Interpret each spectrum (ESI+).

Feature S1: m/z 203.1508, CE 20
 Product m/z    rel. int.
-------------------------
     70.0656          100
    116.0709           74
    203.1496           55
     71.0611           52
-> Likely formula C8H18N4O2 ([M+H]+, ion C8H19N4O2+). RT = 14.2 min.
Chance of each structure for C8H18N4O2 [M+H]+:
26% Symmetric dimethylarginine, CN=C(NC)NCCCC(N)C(=O)O
6% C[N+](C)=C(N)NCCCC(N)C(=O)[O-]
68% something else
Peaks:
70.0656: C4H8N+ (C4H11N3O2 lost)
71.0611: C3H7N2+ (C5H12N2O2 lost)
116.0709: C5H10NO2+ (C3H9N3 lost)
203.1496: C8H19N4O2+ precursor

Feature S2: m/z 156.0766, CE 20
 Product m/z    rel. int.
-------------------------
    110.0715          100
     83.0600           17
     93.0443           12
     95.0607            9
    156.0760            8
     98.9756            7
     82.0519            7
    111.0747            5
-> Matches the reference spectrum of histidine. Formula C6H9N3O2, ion [M+H]+, structure NC(Cc1cnc[nH]1)C(=O)O. RT = 14.2 min.
Peaks:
83.0600: C4H7N2+ (*Cc1cnc[nH]1)
93.0443: C5H5N2+ (CH5NO2 lost)
95.0607: C5H7N2+ (CH3NO2 lost)
110.0715: C5H8N3+ histidine immonium
156.0760: C6H10N3O2+ precursor

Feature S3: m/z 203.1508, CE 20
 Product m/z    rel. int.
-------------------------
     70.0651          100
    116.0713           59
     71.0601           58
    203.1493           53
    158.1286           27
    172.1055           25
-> Likely formula C8H18N4O2 ([M+H]+, ion C8H19N4O2+). RT = 14.3 min.
Chance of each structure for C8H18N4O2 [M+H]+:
26% Symmetric dimethylarginine, CN=C(NC)NCCCC(N)C(=O)O
6% C[N+](C)=C(N)NCCCC(N)C(=O)[O-]
68% something else
Peaks:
70.0651: C4H8N+ (C4H11N3O2 lost)
71.0601: C3H7N2+ (C5H12N2O2 lost)
116.0713: C5H10NO2+ (C3H9N3 lost)
158.1286: C7H16N3O+ (CH3NO lost)
203.1493: C8H19N4O2+ precursor

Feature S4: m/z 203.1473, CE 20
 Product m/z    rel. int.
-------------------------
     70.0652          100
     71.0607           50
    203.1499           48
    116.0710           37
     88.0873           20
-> Composition C8H19N4O2+; not identified further. RT = 14.3 min.
Chance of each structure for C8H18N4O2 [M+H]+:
16% Symmetric dimethylarginine, CN=C(NC)NCCCC(N)C(=O)O
5% N,N-dimethylarginine, [H]N=C(NCCCC(N)C(=O)O)N(C)C
79% something else
Peaks:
70.0652: C4H8N+ (C4H11N3O2 lost)
71.0607: C3H7N2+ (C5H12N2O2 lost)
88.0873: C3H10N3+ (C5H9NO2 lost)
116.0710: C5H10NO2+ (C3H9N3 lost)
203.1499: C8H19N4O2+ precursor

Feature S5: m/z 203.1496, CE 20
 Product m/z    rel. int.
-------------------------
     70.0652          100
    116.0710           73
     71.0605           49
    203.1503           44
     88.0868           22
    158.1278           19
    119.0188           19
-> Putatively Symmetric dimethylarginine (C8H18N4O2, [M+H]+): CN=C(NC)NCCCC(N)C(=O)O The spectrum does not separate it from N,N-dimethylarginine (CN(C)C(=N)NCCCC(N)C(=O)O). RT = 14.3 min.
Peaks:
70.0652: C4H8N+ (C4H11N3O2 lost)
71.0605: C3H7N2+ (C5H12N2O2 lost)
88.0868: C3H10N3+ (C5H9NO2 lost)
116.0710: C5H10NO2+ (C3H9N3 lost)
203.1503: C8H19N4O2+ precursor

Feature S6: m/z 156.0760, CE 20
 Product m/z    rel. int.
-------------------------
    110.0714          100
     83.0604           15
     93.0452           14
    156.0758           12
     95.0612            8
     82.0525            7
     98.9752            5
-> Putatively histidine (C6H9N3O2, [M+H]+): NC(Cc1cnc[nH]1)C(=O)O. RT = 14.3 min.
Peaks:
83.0604: C4H7N2+ (*Cc1cnc[nH]1)
93.0452: C5H5N2+ (CH5NO2 lost)
95.0612: C5H7N2+ (CH3NO2 lost)
110.0714: C5H8N3+ histidine immonium
156.0758: C6H10N3O2+ precursor

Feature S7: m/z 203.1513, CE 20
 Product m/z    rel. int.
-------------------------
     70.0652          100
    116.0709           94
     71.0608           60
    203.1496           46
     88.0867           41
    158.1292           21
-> Level 2: Symmetric dimethylarginine | C8H18N4O2 | [M+H]+ | CN=C(NC)NCCCC(N)C(=O)O Could also be N,N-dimethylarginine (CN(C)C(=N)NCCCC(N)C(=O)O). RT = 14.3 min.
Peaks:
70.0652: C4H8N+ (C4H11N3O2 lost)
71.0608: C3H7N2+ (C5H12N2O2 lost)
88.0867: C3H10N3+ (C5H9NO2 lost)
116.0709: C5H10NO2+ (C3H9N3 lost)
158.1292: C7H16N3O+ (CH3NO lost)
203.1496: C8H19N4O2+ precursor

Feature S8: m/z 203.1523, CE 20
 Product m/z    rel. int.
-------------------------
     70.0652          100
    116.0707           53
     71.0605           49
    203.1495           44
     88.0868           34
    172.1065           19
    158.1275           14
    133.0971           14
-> Composition C8H19N4O2+; not identified further. RT = 14.3 min.
Chance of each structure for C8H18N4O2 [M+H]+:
16% Symmetric dimethylarginine, CN=C(NC)NCCCC(N)C(=O)O
4% N,N-dimethylarginine, [H]N=C(NCCCC(N)C(=O)O)N(C)C
80% something else
Peaks:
70.0652: C4H8N+ (C4H11N3O2 lost)
71.0605: C3H7N2+ (C5H12N2O2 lost)
88.0868: C3H10N3+ (C5H9NO2 lost)
116.0707: C5H10NO2+ (C3H9N3 lost)
133.0971: C5H13N2O2+ (C3H6N2 lost)
203.1495: C8H19N4O2+ precursor

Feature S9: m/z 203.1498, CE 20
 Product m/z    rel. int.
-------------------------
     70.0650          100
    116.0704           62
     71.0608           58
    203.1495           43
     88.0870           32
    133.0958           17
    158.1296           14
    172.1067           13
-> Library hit: Symmetric dimethylarginine; C8H18N4O2; [M+H]+; CN=C(NC)NCCCC(N)C(=O)O. Alternative with the same formula: N,N-dimethylarginine (CN(C)C(=N)NCCCC(N)C(=O)O). RT = 14.4 min.
Peaks:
70.0650: C4H8N+ (C4H11N3O2 lost)
71.0608: C3H7N2+ (C5H12N2O2 lost)
88.0870: C3H10N3+ (C5H9NO2 lost)
116.0704: C5H10NO2+ (C3H9N3 lost)
158.1296: C7H16N3O+ (CH3NO lost)
203.1495: C8H19N4O2+ precursor

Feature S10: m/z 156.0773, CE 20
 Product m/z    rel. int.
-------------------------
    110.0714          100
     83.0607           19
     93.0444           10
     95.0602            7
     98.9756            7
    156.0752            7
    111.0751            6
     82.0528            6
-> Putatively histidine (C6H9N3O2, [M+H]+): NC(Cc1cnc[nH]1)C(=O)O. RT = 14.4 min.
Peaks:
83.0607: C4H7N2+ (*Cc1cnc[nH]1)
93.0444: C5H5N2+ (CH5NO2 lost)
95.0602: C5H7N2+ (CH3NO2 lost)
110.0714: C5H8N3+ histidine immonium

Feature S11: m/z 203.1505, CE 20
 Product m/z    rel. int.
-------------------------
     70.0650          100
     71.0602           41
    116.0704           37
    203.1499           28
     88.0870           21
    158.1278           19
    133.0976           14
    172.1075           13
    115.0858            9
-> Symmetric dimethylarginine, C8H18N4O2, [M+H]+, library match (level 2). SMILES CN=C(NC)NCCCC(N)C(=O)O. RT = 14.4 min.
Peaks:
70.0650: C4H8N+ (C4H11N3O2 lost)
71.0602: C3H7N2+ (C5H12N2O2 lost)
88.0870: C3H10N3+ (C5H9NO2 lost)
115.0858: C5H11N2O+ (C3H8N2O lost)
116.0704: C5H10NO2+ (*CCCC(N)C(=O)O)
133.0976: C5H13N2O2+ (*NCCCC(N)C(=O)O)
172.1075: C7H14N3O2+ (CH5N lost)
203.1499: C8H19N4O2+ precursor

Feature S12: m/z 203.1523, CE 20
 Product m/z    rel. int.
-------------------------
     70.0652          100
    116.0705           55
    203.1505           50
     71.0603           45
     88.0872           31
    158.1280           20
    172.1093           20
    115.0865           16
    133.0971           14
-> Composition C8H19N4O2+; not identified further. RT = 14.5 min.
Chance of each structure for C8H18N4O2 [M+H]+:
16% Symmetric dimethylarginine, CN=C(NC)NCCCC(N)C(=O)O
4% N,N-dimethylarginine, [H]N=C(NCCCC(N)C(=O)O)N(C)C
80% something else
Peaks:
70.0652: C4H8N+ (C4H11N3O2 lost)
71.0603: C3H7N2+ (C5H12N2O2 lost)
88.0872: C3H10N3+ (C5H9NO2 lost)
115.0865: C5H11N2O+ (C3H8N2O lost)
116.0705: C5H10NO2+ (C3H9N3 lost)
133.0971: C5H13N2O2+ (C3H6N2 lost)
158.1280: C7H16N3O+ (CH3NO lost)
172.1093: C7H14N3O2+ (CH5N lost)
203.1505: C8H19N4O2+ precursor

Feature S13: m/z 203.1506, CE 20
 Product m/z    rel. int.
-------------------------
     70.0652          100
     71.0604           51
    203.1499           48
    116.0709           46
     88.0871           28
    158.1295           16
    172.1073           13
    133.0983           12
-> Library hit: Symmetric dimethylarginine; C8H18N4O2; [M+H]+; CN=C(NC)NCCCC(N)C(=O)O. Could also be N,N-dimethylarginine (CN(C)C(=N)NCCCC(N)C(=O)O). RT = 14.5 min.
Peaks:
70.0652: C4H8N+ (C4H11N3O2 lost)
71.0604: C3H7N2+ (C5H12N2O2 lost)
88.0871: C3H10N3+ (C5H9NO2 lost)
116.0709: C5H10NO2+ (C3H9N3 lost)
133.0983: C5H13N2O2+ (C3H6N2 lost)
158.1295: C7H16N3O+ (CH3NO lost)
172.1073: C7H14N3O2+ (CH5N lost)
203.1499: C8H19N4O2+ precursor

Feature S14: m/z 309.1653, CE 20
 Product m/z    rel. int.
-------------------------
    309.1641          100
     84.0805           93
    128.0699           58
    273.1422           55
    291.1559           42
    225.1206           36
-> Likely formula C12H24N2O7 ([M+H]+, ion C12H25N2O7+). RT = 15.6 min.
Chance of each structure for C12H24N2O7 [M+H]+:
23% fructosyl-lysine, NC(CCCCNCC(=O)C(O)C(O)C(O)CO)C(=O)O
3% Glucoselysine, NC(CCCCNC1C(O)OC(CO)C(O)C1O)C(=O)O
3% NCCCCC(NCC1(O)OCC(O)C(O)C1O)C(=O)O
71% something else
Peaks:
84.0805: C5H10N+
128.0699: C6H10NO2+ (C6H15NO5 lost)
291.1559: C12H23N2O6+ (H2O lost)
309.1641: C12H25N2O7+ precursor

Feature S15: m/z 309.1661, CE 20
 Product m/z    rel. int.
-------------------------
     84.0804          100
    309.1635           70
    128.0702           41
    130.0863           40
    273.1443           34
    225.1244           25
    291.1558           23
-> Formula C12H24N2O7, ion [M+H]+. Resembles fructosyl-lysine (NC(CCCCNCC(=O)C(O)C(O)C(O)CO)C(=O)O) but not peak for peak; possibly an isomer. RT = 15.7 min.
Peaks:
84.0804: C5H10N+
128.0702: C6H10NO2+ (C6H15NO5 lost)
130.0863: C6H12NO2+ (C6H13NO5 lost)
225.1244: C11H17N2O3+ (CH8O4 lost)
273.1443: C12H21N2O5+ (2 H2O lost)
291.1558: C12H23N2O6+ (H2O lost)
309.1635: C12H25N2O7+ precursor

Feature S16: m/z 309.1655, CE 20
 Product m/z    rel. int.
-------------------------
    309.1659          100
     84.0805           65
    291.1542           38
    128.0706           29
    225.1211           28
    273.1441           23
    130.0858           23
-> Tentative: fructosyl-lysine (C12H24N2O7, [M+H]+), C(NCCCCC(N)C(=O)O)C(=O)C(O)C(O)C(O)CO, or a close isomer. RT = 15.7 min.
Peaks:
84.0805: C5H10N+
128.0706: C6H10NO2+ (C6H15NO5 lost)
130.0858: C6H12NO2+ (C6H13NO5 lost)
273.1441: C12H21N2O5+ (2 H2O lost)
291.1542: C12H23N2O6+ (H2O lost)
309.1659: C12H25N2O7+ precursor

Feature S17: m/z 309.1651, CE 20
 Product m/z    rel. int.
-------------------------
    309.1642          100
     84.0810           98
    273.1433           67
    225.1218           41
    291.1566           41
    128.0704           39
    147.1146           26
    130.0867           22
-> [M+H]+ of C12H24N2O7. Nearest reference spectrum fructosyl-lysine, C(NCCCCC(N)C(=O)O)C(=O)C(O)C(O)C(O)CO; the fit is partial, so an isomer is as likely. RT = 15.7 min.
Peaks:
84.0810: C5H10N+
128.0704: C6H10NO2+ (C6H15NO5 lost)
130.0867: C6H12NO2+ (C6H13NO5 lost)
273.1433: C12H21N2O5+ (2 H2O lost)
291.1566: C12H23N2O6+ (H2O lost)
309.1642: C12H25N2O7+ precursor

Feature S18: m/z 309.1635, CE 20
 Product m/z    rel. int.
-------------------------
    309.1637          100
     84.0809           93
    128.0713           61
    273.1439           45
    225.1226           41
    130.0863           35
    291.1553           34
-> [M+H]+ of C12H24N2O7. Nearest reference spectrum fructosyl-lysine, NC(CCCCNCC(=O)C(O)C(O)C(O)CO)C(=O)O; the fit is partial, so an isomer is as likely. RT = 15.8 min.
Peaks:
84.0809: C5H10N+
128.0713: C6H10NO2+ (C6H15NO5 lost)
130.0863: C6H12NO2+ (C6H13NO5 lost)
225.1226: C11H17N2O3+ (CH8O4 lost)
273.1439: C12H21N2O5+ (2 H2O lost)
291.1553: C12H23N2O6+ (H2O lost)
309.1637: C12H25N2O7+ precursor

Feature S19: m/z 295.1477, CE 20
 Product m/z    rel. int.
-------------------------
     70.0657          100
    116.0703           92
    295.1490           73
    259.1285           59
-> Likely formula C11H22N2O7 ([M+H]+, ion C11H23N2O7+). RT = 15.9 min.
Chance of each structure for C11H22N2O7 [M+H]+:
7% NC(CCCNCC1(O)OCC(O)C(O)C1O)C(=O)O
3% NC(CCCNCC1(O)OC(CO)C(O)C1O)C(=O)O (in silico)
3% NC(CCCNCC(=O)C(O)C(O)C(O)CO)C(=O)O (in silico)
87% something else
Peaks:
70.0657: C4H8N+
116.0703: C5H10NO2+ (C6H13NO5 lost)
259.1285: C11H19N2O5+ (2 H2O lost)
295.1490: C11H23N2O7+ precursor

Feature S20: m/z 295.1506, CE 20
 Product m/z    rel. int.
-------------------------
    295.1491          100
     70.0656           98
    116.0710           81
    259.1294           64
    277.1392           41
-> Likely formula C11H22N2O7 ([M+H]+, ion C11H23N2O7+). RT = 15.9 min.
Chance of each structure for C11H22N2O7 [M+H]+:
7% NC(CCCNCC1(O)OCC(O)C(O)C1O)C(=O)O
3% NC(CCCNCC1(O)OC(CO)C(O)C1O)C(=O)O (in silico)
3% NC(CCCNCC(=O)C(O)C(O)C(O)CO)C(=O)O (in silico)
87% something else
Peaks:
70.0656: C4H8N+
116.0710: C5H10NO2+ (C6H13NO5 lost)
259.1294: C11H19N2O5+ (2 H2O lost)
277.1392: C11H21N2O6+ (H2O lost)
295.1491: C11H23N2O7+ precursor

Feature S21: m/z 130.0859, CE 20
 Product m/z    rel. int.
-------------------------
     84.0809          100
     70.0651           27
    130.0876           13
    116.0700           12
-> Composition C6H12NO2+; not identified further. Likely class: Carboxylic acids and derivatives. RT = 16.0 min.
Peaks:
70.0651: C4H8N+ (C2H4O2 lost)
84.0809: C5H10N+ (CH2O2 lost)
116.0700: C5H10NO2+ (CH2 lost)
130.0876: C6H12NO2+ precursor

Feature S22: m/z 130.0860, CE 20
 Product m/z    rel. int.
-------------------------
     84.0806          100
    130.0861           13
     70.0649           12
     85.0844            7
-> Likely formula C6H11NO2 ([M+H]+, ion C6H12NO2+). Likely class: Carboxylic acids and derivatives. RT = 16.1 min.
Peaks:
70.0649: C4H8N+ (C2H4O2 lost)
84.0806: C5H10N+ (CH2O2 lost)
130.0861: C6H12NO2+ precursor

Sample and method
Organism or sample type: Homo sapiens
MS platform: Bruker Impact II QqTOF
Study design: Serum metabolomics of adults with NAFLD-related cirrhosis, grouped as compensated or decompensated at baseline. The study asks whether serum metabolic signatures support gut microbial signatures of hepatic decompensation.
Run details: material: serum; method: HILIC; SeQuant ZIC-pHILIC Column; Bruker Impact II QqTOF; clinical group: decompensated NAFLD-related cirrhosis; chromatography: HILIC; SeQuant ZIC-pHILIC Column
Study: Cirrhosis-related metabolomics study
Repository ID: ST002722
